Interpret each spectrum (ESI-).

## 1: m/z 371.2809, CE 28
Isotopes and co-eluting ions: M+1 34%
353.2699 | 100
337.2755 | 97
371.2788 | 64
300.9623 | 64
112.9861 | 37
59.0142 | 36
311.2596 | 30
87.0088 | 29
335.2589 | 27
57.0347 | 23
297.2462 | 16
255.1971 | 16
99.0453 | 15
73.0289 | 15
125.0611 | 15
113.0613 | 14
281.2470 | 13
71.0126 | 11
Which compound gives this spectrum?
Composition C21H39O5-; not identified further. Confidence 0.97. Retention 245 s.
Peak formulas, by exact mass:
57.0347: C3H5O-
59.0142: C2H3O2-
73.0289: C3H5O2-
87.0088: C3H3O3-
99.0453: C5H7O2-
113.0613: C6H9O2-
125.0611: C7H9O2-
255.1971: C15H27O3-
311.2596: C19H35O3-
335.2589: C21H35O3-
353.2699: C21H37O4-
371.2788: C21H39O5- (precursor)

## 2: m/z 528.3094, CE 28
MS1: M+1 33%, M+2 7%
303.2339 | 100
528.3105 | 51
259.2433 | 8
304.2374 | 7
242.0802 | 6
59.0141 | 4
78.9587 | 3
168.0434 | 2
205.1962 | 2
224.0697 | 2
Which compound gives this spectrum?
C27H47NO7P-; most likely C27H48NO7P as [M-H]-. No structure assigned. Class: Glycerophospholipids. Confidence 0.99. Retention 252 s.
Peak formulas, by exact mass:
242.0802: C7H17NO6P-
259.2433: C19H31-
303.2339: C20H31O2-
528.3105: C27H47NO7P- (precursor)

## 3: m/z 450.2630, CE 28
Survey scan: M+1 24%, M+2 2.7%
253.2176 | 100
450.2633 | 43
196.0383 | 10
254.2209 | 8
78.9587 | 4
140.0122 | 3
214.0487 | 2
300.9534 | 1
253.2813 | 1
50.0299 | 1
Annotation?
Lipid: LPE 16:1 (C21H42NO7P, [M-H]-). Retention 252 s.
Peak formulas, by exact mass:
196.0383: C5H11NO5P-
253.2176: C16H29O2-
450.2633: C21H41NO7P- (precursor)

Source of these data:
Species: Mus musculus
Mass spectrometer: Thermo Q Exactive HF hybrid Orbitrap
Medium: standard chow diet
Material: liver
Data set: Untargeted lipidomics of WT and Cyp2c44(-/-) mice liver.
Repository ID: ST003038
